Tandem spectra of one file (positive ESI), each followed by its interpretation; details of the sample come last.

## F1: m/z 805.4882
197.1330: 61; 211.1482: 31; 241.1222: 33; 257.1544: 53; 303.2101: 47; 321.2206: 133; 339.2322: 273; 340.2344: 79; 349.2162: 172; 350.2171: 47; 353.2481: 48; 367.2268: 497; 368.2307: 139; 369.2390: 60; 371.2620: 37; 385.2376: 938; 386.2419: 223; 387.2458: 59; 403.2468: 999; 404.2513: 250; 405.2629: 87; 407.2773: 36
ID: The ion is C48H69O10+. (p = 0.90). Elutes at 4.2 min.

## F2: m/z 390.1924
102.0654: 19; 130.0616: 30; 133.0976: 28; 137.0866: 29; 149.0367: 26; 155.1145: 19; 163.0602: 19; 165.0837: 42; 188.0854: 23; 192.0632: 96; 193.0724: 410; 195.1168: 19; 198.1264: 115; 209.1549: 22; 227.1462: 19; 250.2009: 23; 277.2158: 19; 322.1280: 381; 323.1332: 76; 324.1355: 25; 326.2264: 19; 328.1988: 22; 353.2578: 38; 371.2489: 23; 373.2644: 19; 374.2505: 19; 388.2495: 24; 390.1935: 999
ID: Fragment formulas: 322.1280 C17H16N5O2+, 198.1264 C14H16N+, 193.0724 C8H9N4O2+, 130.0616 C4H8N3O2+. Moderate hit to Roquefortine C, C=CC(C)(C)C12CC3C(O)=NC(=Cc4cnc[nH]4)C(=O)N3C1Nc1ccccc12; C22H23N5O2 as [M+H]+. The formula is firmer than the structure. Class: Organoheterocyclic compounds > Indoles and derivatives. Elutes at 4.0 min.

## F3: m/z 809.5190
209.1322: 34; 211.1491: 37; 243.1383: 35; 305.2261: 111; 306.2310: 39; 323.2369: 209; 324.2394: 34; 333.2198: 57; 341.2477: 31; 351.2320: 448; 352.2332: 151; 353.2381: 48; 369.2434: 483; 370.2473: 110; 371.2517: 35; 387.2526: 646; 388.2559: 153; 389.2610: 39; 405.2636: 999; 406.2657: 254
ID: Peaks explained: 405.2636 C24H37O5+, 387.2526 C24H35O4+, 369.2434 C24H33O3+. The ion is C48H73O10+. Likely class: Steroids and steroid derivatives. (p = 1.00). Elutes at 4.1 min.

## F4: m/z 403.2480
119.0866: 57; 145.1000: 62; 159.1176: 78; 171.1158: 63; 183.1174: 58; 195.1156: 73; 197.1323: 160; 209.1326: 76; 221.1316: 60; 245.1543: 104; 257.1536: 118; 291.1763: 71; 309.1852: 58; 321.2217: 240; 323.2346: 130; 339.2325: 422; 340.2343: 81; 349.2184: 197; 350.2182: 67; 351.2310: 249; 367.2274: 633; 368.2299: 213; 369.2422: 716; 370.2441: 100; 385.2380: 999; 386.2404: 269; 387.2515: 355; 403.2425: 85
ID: Assigned ions: 385.2380 C24H33O4+, 367.2274 C24H31O3+, 339.2325 C23H31O2+. The ion is C24H35O5+. Likely class: Steroids and steroid derivatives. (p = 1.00). Elutes at 4.2 min.

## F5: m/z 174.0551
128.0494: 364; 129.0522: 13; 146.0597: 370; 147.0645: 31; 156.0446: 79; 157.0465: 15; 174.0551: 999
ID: Main product ions: 156.0446 C10H6NO+, 146.0597 C9H8NO+, 128.0494 C9H6N+. Likely formula C10H7NO2 ([M+H]+, ion C10H8NO2+). (p = 0.98). Elutes at 1.8 min.
Ranked candidates for C10H7NO2 [M+H]+: 2-quinolinecarboxylic acid, O=C(O)c1ccc2ccccc2n1: 0.47; not listed: 0.53

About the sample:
Source: Homo sapiens
Acquired on: maXis impact HD
Run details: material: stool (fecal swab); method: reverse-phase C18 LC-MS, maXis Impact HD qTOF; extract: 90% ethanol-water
Data set: American Gut Phase 1 - Metabolomics
